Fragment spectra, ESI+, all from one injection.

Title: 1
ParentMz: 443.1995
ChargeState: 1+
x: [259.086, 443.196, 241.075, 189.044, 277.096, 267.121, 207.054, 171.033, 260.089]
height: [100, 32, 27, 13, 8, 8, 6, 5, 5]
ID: Unknown. tR 128 s.

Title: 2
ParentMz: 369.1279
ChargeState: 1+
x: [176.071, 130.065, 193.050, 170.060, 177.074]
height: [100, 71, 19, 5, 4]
annotation: ["C10H10NO2+ loss of C6H11NO6", "C9H8N+", "C10H9O4+ loss of C6H12N2O4", "C11H8NO+ loss of C5H13NO7", null]
ID: C16H21N2O8+; most likely C16H17NO8 as [M+NH4]+. No structure assigned. Confidence 0.97. tR 128 s.
Ranked candidates for C16H17NO8 [M+NH4]+: O=C(O)Cc1cn(C2OC(C(=O)O)C(O)C(O)C2O)c2ccccc12 (in silico), p=0.13 | Indolylacetylglucuronide, O=C(Cc1c[nH]c2ccccc12)OC1OC(C(=O)O)C(O)C(O)C1O, p=0.05 | something else, p=0.82

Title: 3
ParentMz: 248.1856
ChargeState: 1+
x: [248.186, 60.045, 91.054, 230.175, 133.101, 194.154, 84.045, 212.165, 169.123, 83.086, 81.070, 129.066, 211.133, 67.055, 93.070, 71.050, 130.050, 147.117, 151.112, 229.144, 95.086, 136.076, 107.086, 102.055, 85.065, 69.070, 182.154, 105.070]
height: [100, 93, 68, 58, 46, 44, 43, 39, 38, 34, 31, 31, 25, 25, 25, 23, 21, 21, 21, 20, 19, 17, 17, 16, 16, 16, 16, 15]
annotation: ["C12H26NO4+ (precursor)", "C2H6NO+ loss of C10H20O3", "C7H7+ loss of C5H19NO4", "C12H24NO3+ loss of H2O", "C10H13+ loss of C2H13NO4", "C12H20NO+ loss of 3 H2O", "C4H6NO+ loss of C8H20O3", "C12H22NO2+ loss of 2 H2O", "C10H17O2+ loss of C2H9NO2", "C6H11+ loss of C6H15NO4", "C6H9+ loss of C6H17NO4", null, null, "C5H7+ loss of C7H19NO4", "C7H9+ loss of C5H17NO4", "C4H7O+ loss of C8H19NO3", "C5H8NO3+ loss of C7H18O", "C11H15+ loss of CH11NO4", "C10H15O+ loss of C2H11NO3", null, "C7H11+ loss of C5H15NO4", "C8H10NO+ loss of C4H16O3", "C8H11+ loss of C4H15NO4", "C4H8NO2+ loss of C8H18O2", "C5H9O+ loss of C7H17NO3", "C5H9+ loss of C7H17NO4", "C11H20NO+ loss of CH6O3", "C8H9+ loss of C4H17NO4"]
ID: Ion formula C12H26NO4+; adduct and structure open. Confidence 0.99. tR 129 s.

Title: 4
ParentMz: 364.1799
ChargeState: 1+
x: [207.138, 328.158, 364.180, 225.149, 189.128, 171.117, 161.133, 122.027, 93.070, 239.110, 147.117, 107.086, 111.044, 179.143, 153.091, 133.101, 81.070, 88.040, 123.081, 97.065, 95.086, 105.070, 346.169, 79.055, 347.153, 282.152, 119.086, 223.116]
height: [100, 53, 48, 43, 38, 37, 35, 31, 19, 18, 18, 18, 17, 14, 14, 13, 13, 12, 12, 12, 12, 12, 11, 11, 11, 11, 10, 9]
annotation: ["C13H19O2+ loss of C3H11NO4S", "C16H26NO4S+ loss of 2 H2O", "C16H30NO6S+ (precursor)", "C13H21O3+ loss of C3H9NO3S", "C13H17O+ loss of C3H13NO5S", "C13H15+ loss of C3H15NO6S", "C12H17+", "C3H8NO2S+", "C7H9+", "C13H19O2S+ loss of C3H11NO4", "C11H15+", "C8H11+", "C6H7O2+", "C12H19O+ loss of C4H11NO5S", "C9H13O2+", "C10H13+", "C6H9+", "C3H6NO2+", "C8H11O+", "C6H9O+", "C7H11+", "C8H9+", "C16H28NO5S+ loss of H2O", "C6H7+", "C16H27O6S+ loss of NH3", "C15H24NO2S+ loss of CH6O4", "C9H11+", "C13H19OS+ loss of C3H11NO5"]
ID: C16H30NO6S+; most likely C16H29NO6S as [M+H]+. No structure assigned. Confidence 0.95. tR 129 s.

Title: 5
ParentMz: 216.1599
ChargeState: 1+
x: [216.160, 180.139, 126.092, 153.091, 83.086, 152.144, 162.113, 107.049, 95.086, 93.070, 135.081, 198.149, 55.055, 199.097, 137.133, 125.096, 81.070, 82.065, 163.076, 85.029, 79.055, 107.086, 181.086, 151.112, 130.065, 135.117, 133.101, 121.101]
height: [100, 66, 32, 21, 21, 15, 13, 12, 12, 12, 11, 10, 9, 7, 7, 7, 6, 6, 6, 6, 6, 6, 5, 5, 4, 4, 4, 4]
annotation: ["C11H22NO3+ (precursor)", "C11H18NO+ loss of 2 H2O", "C7H12NO+ loss of C4H10O2", "C9H13O2+ loss of C2H9NO", "C6H11+ loss of C5H11NO3", "C10H18N+ loss of CH2O2 + H2O", "C7H16NO3+ loss of C4H6", "C7H7O+ loss of C4H15NO2", "C7H11+ loss of C4H11NO3", "C7H9+ loss of C4H13NO3", "C9H11O+ loss of C2H11NO2", "C11H20NO2+ loss of H2O", "C4H7+ loss of C7H15NO3", null, "C10H17+ loss of CH5NO3", "C8H13O+ loss of C3H9NO2", "C6H9+ loss of C5H13NO3", "C5H8N+ loss of C6H14O3", null, "C4H5O2+ loss of C7H17NO", "C6H7+ loss of C5H15NO3", "C8H11+ loss of C3H11NO3", null, "C10H15O+ loss of CH7NO2", null, "C10H15+ loss of CH7NO3", "C10H13+ loss of CH9NO3", "C9H13+ loss of C2H9NO3"]
ID: C11H22NO3+; most likely C11H21NO3 as [M+H]+. No structure assigned. Confidence 0.76. tR 132 s.

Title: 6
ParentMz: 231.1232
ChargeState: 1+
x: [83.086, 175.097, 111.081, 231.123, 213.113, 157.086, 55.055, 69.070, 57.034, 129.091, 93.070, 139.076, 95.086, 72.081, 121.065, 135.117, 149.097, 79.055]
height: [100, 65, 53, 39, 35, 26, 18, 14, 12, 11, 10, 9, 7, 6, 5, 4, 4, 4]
annotation: ["C6H11+ loss of C5H8O5", "C8H15O4+ loss of C3H4O", "C7H11O+ loss of C4H8O4", "C11H19O5+ (precursor)", "C11H17O4+ loss of H2O", "C8H13O3+ loss of C3H6O2", "C4H7+ loss of C7H12O5", "C5H9+ loss of C6H10O5", null, "C7H13O2+ loss of C4H6O3", "C7H9+ loss of C4H10O5", "C8H11O2+ loss of C3H8O3", "C7H11+ loss of C4H8O5", null, "C8H9O+ loss of C3H10O4", null, "C10H13O+ loss of CH6O4", "C6H7+ loss of C5H12O5"]
ID: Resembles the [M+H]+ spectrum of Suberyl glycine (O=C(O)CCCCCCC(=O)NCC(=O)O, m/z 232.1179); the precursor differs by +CH -N. Likely C11H18O5, observed as [M+H]+. Treat the relationship as a lead only. tR 133 s.

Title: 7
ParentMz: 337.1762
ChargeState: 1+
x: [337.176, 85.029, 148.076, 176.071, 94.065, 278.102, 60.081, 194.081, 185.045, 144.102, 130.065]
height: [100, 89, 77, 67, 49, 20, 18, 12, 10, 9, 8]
annotation: ["C17H25N2O5+ (precursor)", "C4H5O2+", "C9H10NO+ loss of C8H15NO4", "C10H10NO2+ loss of C7H15NO3", "C6H8N+", "C14H16NO5+ loss of C3H9N", "C3H10N+", "C10H12NO3+ loss of C7H13NO2", "C8H9O5+ loss of C9H16N2", "C7H14NO2+ loss of C10H11NO3", "C9H8N+"]
ID: C17H25N2O5+; most likely C17H24N2O5 as [M+H]+. No structure assigned. Confidence 0.90. tR 134 s.
Ranked candidates for C17H24N2O5 [M+H]+: C[N+](C)(C)CC(CC(=O)[O-])OC(=O)CCC(=O)Nc1ccccc1 (in silico), p=0.22 | something else, p=0.78

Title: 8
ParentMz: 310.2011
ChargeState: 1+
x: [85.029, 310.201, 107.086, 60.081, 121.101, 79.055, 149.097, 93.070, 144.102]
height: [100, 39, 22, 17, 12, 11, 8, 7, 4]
annotation: ["C4H5O2+", "C17H28NO4+ (precursor)", "C8H11+", "C3H10N+", "C9H13+ loss of C8H15NO4", "C6H7+", "C10H13O+ loss of C7H15NO3", "C7H9+", "C7H14NO2+ loss of C10H14O2"]
ID: Level 3: CAR 10:3 | C17H27NO4 | [M+H]+. tR 135 s.

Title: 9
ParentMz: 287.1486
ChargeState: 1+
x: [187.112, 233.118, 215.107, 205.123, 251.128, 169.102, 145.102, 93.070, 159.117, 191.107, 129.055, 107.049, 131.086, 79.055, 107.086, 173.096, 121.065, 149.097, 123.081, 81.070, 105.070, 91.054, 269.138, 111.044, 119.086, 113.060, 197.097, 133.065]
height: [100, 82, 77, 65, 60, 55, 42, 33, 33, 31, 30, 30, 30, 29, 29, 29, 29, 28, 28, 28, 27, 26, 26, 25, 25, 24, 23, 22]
annotation: ["C13H15O+ loss of CH8O5", "C14H17O3+ loss of 3 H2O", "C14H15O2+ loss of H8O4", "C13H17O2+ loss of CH6O4", "C14H19O4+ loss of 2 H2O", "C13H13+ loss of CH10O6", "C11H13+ loss of C3H10O6", "C7H9+ loss of C7H14O6", "C12H15+ loss of C2H8O6", "C12H15O2+ loss of C2H8O4", "C6H9O3+ loss of C8H14O3", "C7H7O+ loss of C7H16O5", "C10H11+ loss of C4H12O6", "C6H7+", "C8H11+ loss of C6H12O6", "C12H13O+ loss of C2H10O5", "C8H9O+ loss of C6H14O5", "C10H13O+ loss of C4H10O5", "C8H11O+ loss of C6H12O5", "C6H9+", "C8H9+ loss of C6H14O6", "C7H7+ loss of C7H16O6", "C14H21O5+ loss of H2O", "C6H7O2+ loss of C8H16O4", "C9H11+ loss of C5H12O6", "C6H9O2+ loss of C8H14O4", "C14H13O+ loss of H10O5", "C9H9O+ loss of C5H14O5"]
ID: C14H23O6+; most likely C14H22O6 as [M+H]+. No structure assigned. Confidence 0.92. tR 135 s.

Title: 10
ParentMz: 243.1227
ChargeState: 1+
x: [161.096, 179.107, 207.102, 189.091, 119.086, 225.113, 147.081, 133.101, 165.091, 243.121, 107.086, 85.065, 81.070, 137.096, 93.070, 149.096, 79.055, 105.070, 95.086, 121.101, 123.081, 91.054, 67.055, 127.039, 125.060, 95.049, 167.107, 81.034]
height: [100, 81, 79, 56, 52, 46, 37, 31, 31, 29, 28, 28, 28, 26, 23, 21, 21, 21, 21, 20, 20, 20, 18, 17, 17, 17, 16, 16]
annotation: ["C11H13O+ loss of CH6O4", "C11H15O2+ loss of CH2O2 + H2O", "C12H15O3+ loss of 2 H2O", "C12H13O2+ loss of 3 H2O", "C9H11+ loss of C3H8O5", "C12H17O4+ loss of H2O", "C10H11O+ loss of C2H8O4", "C10H13+ loss of C2H6O5", "C10H13O2+ loss of C2H6O3", "C12H19O5+ (precursor)", "C8H11+ loss of C4H8O5", "C5H9O+ loss of C7H10O4", "C6H9+ loss of C6H10O5", "C9H13O+ loss of C3H6O4", "C7H9+ loss of C5H10O5", "C10H13O+ loss of C2H6O4", "C6H7+ loss of C6H12O5", "C8H9+ loss of C4H10O5", "C7H11+ loss of C5H8O5", "C9H13+ loss of C3H6O5", "C8H11O+ loss of C4H8O4", "C7H7+ loss of C5H12O5", "C5H7+ loss of C7H12O5", "C6H7O3+ loss of C6H12O2", "C7H9O2+ loss of C5H10O3", "C6H7O+ loss of C6H12O4", "C10H15O2+ loss of C2H4O3", "C5H5O+ loss of C7H14O4"]
ID: Ion formula C12H19O5+; adduct and structure open. Confidence 1.00. tR 136 s.

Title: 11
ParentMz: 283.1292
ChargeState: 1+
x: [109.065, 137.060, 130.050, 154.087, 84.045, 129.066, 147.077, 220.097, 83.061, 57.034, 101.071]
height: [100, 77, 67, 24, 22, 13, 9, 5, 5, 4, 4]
annotation: ["C7H9O+ loss of C6H10N2O4", "C8H9O2+ loss of C5H10N2O3", "C5H8NO3+ loss of C8H11NO2", "C8H12NO2+ loss of C5H7NO3", "C4H6NO+ loss of C9H13NO4", "C5H9N2O2+ loss of C8H10O3", "C5H11N2O3+ loss of C8H8O2", null, "C4H7N2+", "C3H5O+", "C4H9N2O+ loss of C9H10O4"]
ID: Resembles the [M+H]+ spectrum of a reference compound (CC=CC=CC(=O)NC(CCC(N)=O)C(=O)O, m/z 241.1183); the precursor differs by +C2H2O. Ion C13H19N2O5+, neutral C13H18N2O5. The scaffold is a hypothesis. tR 136 s.

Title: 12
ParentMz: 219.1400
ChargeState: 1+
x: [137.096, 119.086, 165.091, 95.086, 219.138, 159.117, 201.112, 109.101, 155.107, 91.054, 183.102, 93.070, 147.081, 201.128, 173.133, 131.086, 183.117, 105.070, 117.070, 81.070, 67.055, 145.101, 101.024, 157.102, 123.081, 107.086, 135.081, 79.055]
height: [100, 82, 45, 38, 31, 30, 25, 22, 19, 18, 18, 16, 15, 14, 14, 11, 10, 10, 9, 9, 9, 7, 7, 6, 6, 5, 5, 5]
annotation: ["C9H13O+ loss of C5H6O", "C9H11+ loss of C5H8O2", "C10H13O2+ loss of C4H6", "C7H11+ loss of C7H8O2", "C14H19O2+ (precursor)", "C12H15+ loss of C2H4O2", null, "C8H13+ loss of C6H6O2", "C9H15O2+ loss of C5H4", "C7H7+ loss of C7H12O2", null, "C7H9+ loss of C7H10O2", "C10H11O+ loss of C4H8O", "C14H17O+ loss of H2O", "C13H17+ loss of CH2O2", "C10H11+ loss of C4H8O2", "C14H15+ loss of 2 H2O", "C8H9+ loss of C6H10O2", "C9H9+ loss of C5H10O2", "C6H9+ loss of C8H10O2", "C5H7+ loss of C9H12O2", "C11H13+ loss of C3H6O2", null, "C12H13+ loss of C2H6O2", "C8H11O+ loss of C6H8O", "C8H11+ loss of C6H8O2", "C9H11O+ loss of C5H8O", "C6H7+ loss of C8H12O2"]
ID: Ion formula C14H19O2+; adduct and structure open. Confidence 0.92. tR 137 s.

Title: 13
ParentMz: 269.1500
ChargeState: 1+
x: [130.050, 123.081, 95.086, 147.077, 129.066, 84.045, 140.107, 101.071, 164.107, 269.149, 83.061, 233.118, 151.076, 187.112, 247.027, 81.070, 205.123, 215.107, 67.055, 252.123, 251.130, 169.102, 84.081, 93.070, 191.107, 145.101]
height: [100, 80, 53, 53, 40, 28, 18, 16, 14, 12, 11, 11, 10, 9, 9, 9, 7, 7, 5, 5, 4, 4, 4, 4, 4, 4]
annotation: ["C5H8NO3+ loss of C8H13NO", "C8H11O+ loss of C5H10N2O3", "C7H11+ loss of C6H10N2O4", "C5H11N2O3+ loss of C8H10O", "C5H9N2O2+ loss of C8H12O2", "C4H6NO+ loss of C9H15NO3", "C8H14NO+ loss of C5H7NO3", "C4H9N2O+ loss of C9H12O3", "C10H14NO+ loss of C3H7NO3", "C13H21N2O4+ (precursor)", "C4H7N2+ loss of C9H14O4", null, "C9H11O2+ loss of C4H10N2O2", null, null, "C6H9+ loss of C7H12N2O4", null, null, "C5H7+", "C13H18NO4+ loss of NH3", null, null, "C5H10N+ loss of C8H11NO4", "C7H9+ loss of C6H12N2O4", "C12H15O2+ loss of CH6N2O2", "C11H13+ loss of C2H8N2O4"]
ID: C13H21N2O4+; most likely C13H20N2O4 as [M+H]+. No structure assigned. Confidence 0.73. tR 137 s.

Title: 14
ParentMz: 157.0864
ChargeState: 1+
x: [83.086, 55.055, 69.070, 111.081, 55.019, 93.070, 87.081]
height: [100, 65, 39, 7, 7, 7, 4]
annotation: ["C6H11+ loss of C2H2O3", "C4H7+ loss of C4H6O3", "C5H9+ loss of C3H4O3", "C7H11O+ loss of CH2O2", "C3H3O+ loss of C5H10O2", "C7H9+ loss of CH2O2 + H2O", "C5H11O+ loss of C3H2O2"]
ID: Ion formula C8H13O3+; adduct and structure open. Confidence 1.00. tR 137 s.

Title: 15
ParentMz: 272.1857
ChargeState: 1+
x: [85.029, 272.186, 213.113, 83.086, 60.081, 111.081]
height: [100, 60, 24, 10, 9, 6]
annotation: ["C4H5O2+ loss of C10H21NO2", "C14H26NO4+ (precursor)", "C11H17O4+ loss of C3H9N", "C6H11+ loss of C8H15NO4", "C3H10N+", "C7H11O+ loss of C7H15NO3"]
ID: Lipid: CAR 7:1 (C14H25NO4, [M+H]+). tR 138 s.

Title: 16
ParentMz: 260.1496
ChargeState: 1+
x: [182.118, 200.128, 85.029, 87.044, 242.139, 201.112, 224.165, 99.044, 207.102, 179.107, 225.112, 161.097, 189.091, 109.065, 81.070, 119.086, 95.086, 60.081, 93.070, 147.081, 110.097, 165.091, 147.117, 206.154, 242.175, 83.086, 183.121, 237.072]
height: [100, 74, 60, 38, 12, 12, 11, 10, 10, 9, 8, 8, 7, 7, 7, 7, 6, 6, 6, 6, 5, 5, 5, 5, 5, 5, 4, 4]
annotation: ["C10H16NO2+ loss of C2H6O3", "C10H18NO3+ loss of C2H4O2", "C4H5O2+ loss of C8H17NO3", "C4H7O2+ loss of C8H15NO3", "C12H20NO4+ loss of H2O", "C10H17O4+ loss of C2H5NO", null, "C5H7O2+ loss of C7H15NO3", "C12H15O3+ loss of 2 H2O + NH3", "C11H15O2+ loss of CH7NO3", "C12H17O4+ loss of H2O + NH3", "C11H13O+ loss of CH9NO4", "C12H13O2+ loss of H9NO3", "C7H9O+ loss of C5H13NO4", "C6H9+ loss of C6H13NO5", "C9H11+ loss of C3H11NO5", "C7H11+ loss of C5H11NO5", "C3H10N+", "C7H9+ loss of C5H13NO5", "C10H11O+ loss of C2H11NO4", "C7H12N+ loss of C5H10O5", "C10H13O2+ loss of C2H9NO3", "C11H15+ loss of CH7NO5", null, null, "C6H11+ loss of C6H11NO5", null, null]
ID: CAR 5:1;O, C12H21NO5, [M+H]+; acylcarnitine by its class-specific fragments. Only the carbons, unsaturation and extra oxygens of the chain are known. tR 138 s.

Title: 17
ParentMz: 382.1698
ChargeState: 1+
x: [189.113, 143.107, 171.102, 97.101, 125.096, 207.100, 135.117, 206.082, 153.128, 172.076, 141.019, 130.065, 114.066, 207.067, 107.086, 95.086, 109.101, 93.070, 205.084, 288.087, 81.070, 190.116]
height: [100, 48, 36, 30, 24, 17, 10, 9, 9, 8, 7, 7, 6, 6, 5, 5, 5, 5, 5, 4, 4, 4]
annotation: ["C9H17O4+ loss of C6H11NO6", "C8H15O2+", "C9H15O3+", "C7H13+", "C8H13O+", null, "C10H15+", "C11H12NO3+ loss of C4H16O7", "C10H17O+", "C11H10NO+", "C6H5O4+", null, null, null, "C8H11+", "C7H11+", "C8H13+", "C7H9+", null, null, "C6H9+", null]
ID: C15H28NO10+; most likely C15H24O10 as [M+NH4]+. No structure assigned. Confidence 0.94. tR 139 s.

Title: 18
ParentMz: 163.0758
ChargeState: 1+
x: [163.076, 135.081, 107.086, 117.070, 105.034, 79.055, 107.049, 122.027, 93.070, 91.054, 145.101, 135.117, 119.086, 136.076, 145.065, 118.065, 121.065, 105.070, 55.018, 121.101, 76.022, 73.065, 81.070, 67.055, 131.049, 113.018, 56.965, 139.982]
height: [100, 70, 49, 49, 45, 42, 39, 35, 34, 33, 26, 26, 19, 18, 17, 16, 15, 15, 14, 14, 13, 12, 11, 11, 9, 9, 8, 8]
annotation: ["C10H11O2+ (precursor)", "C9H11O+ loss of CO", "C8H11+ loss of C2O2", "C9H9+ loss of CH2O2", "C7H5O+ loss of C3H6O", "C6H7+ loss of C4H4O2", "C7H7O+ loss of C3H4O", null, "C7H9+ loss of C3H2O2", "C7H7+ loss of C3H4O2", null, null, "C9H11+ loss of CO2", null, "C10H9O+ loss of H2O", null, "C8H9O+ loss of C2H2O", "C8H9+ loss of C2H2O2", "C3H3O+ loss of C7H8O", null, null, null, "C6H9+ loss of C4H2O2", "C5H7+ loss of C5H4O2", "C9H7O+ loss of CH4O", null, null, null]
ID: Ion formula C10H11O2+; adduct and structure open. Confidence 1.00. tR 140 s.

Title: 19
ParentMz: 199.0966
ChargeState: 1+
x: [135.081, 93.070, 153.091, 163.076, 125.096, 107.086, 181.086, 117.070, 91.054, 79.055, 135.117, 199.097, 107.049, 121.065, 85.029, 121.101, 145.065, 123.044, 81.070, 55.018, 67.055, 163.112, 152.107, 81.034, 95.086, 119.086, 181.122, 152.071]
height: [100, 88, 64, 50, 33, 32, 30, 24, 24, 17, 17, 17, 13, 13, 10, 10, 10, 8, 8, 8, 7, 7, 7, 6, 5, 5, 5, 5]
annotation: ["C9H11O+ loss of CH2O2 + H2O", "C7H9+ loss of C3H6O4", "C9H13O2+ loss of CH2O2", "C10H11O2+ loss of 2 H2O", "C8H13O+ loss of C2H2O3", "C8H11+ loss of C2H4O4", "C10H13O3+ loss of H2O", "C9H9+ loss of CH6O4", "C7H7+ loss of C3H8O4", "C6H7+ loss of C4H8O4", null, "C10H15O4+ (precursor)", "C7H7O+ loss of C3H8O3", "C8H9O+ loss of C2H6O3", "C4H5O2+ loss of C6H10O2", "C9H13+ loss of CH2O4", "C10H9O+ loss of 3 H2O", "C7H7O2+ loss of C3H8O2", "C6H9+ loss of C4H6O4", "C3H3O+ loss of C7H12O3", "C5H7+ loss of C5H8O4", null, null, "C5H5O+ loss of C5H10O3", "C7H11+ loss of C3H4O4", "C9H11+ loss of CH4O4", null, null]
ID: Ion formula C10H15O4+; adduct and structure open. Confidence 1.00. tR 141 s.

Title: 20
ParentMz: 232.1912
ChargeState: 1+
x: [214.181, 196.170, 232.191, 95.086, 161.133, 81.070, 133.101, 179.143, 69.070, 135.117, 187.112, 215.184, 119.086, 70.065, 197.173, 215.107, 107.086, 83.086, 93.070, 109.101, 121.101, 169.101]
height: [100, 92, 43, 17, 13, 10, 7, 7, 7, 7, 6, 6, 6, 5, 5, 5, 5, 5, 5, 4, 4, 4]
annotation: ["C12H24NO2+ loss of H2O", "C12H22NO+ loss of 2 H2O", "C12H26NO3+ (precursor)", "C7H11+ loss of C5H15NO3", "C12H17+ loss of H9NO3", "C6H9+ loss of C6H17NO3", "C10H13+ loss of C2H13NO3", "C12H19O+ loss of 2 H2O + NH3", "C5H9+ loss of C7H17NO3", "C10H15+ loss of C2H11NO3", null, null, "C9H11+ loss of C3H15NO3", "C4H8N+ loss of C8H18O3", null, null, "C8H11+ loss of C4H15NO3", "C6H11+ loss of C6H15NO3", "C7H9+ loss of C5H17NO3", "C8H13+ loss of C4H13NO3", "C9H13+ loss of C3H13NO3", null]
ID: C12H26NO3+; most likely C12H25NO3 as [M+H]+. No structure assigned. Confidence 0.82. tR 141 s.

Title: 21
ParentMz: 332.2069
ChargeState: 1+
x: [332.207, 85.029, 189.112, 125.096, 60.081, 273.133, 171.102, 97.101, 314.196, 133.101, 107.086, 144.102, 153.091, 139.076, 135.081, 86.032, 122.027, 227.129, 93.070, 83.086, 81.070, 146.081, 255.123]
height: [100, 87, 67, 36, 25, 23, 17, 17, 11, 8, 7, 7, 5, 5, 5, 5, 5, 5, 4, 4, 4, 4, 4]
annotation: ["C16H30NO6+ (precursor)", "C4H5O2+", "C9H17O4+ loss of C7H13NO2", "C8H13O+", "C3H10N+", "C13H21O6+ loss of C3H9N", "C9H15O3+ loss of C7H15NO3", "C7H13+", "C16H28NO5+ loss of H2O", "C10H13+ loss of C6H17NO6", "C8H11+", "C7H14NO2+ loss of C9H16O4", "C9H13O2+ loss of C7H17NO4", "C8H11O2+ loss of C8H19NO4", "C9H11O+ loss of C7H19NO5", null, null, "C12H19O4+ loss of C4H11NO2", "C7H9+", "C6H11+", "C6H9+", "C6H12NO3+ loss of C10H18O3", "C13H19O5+ loss of C3H11NO"]
ID: Lipid: CAR 9:1;O2 (C16H29NO6, [M+H]+). tR 141 s.

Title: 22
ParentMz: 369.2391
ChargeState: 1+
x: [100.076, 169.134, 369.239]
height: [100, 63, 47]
annotation: ["C5H10NO+", "C9H17N2O+", "C19H33N2O5+ (precursor)"]
ID: Ion formula probably C19H33N2O5+. Confidence 0.90. tR 142 s.

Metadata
Species: Homo sapiens
Acquired on: Q Exactive
Sample: material: urine; clinical group: healthy; method: C18 positive ESI, Q Exactive; extract: methanol
Data set: Amerindians UrbanizationGradient
Tags: feces, urine, skin, urban
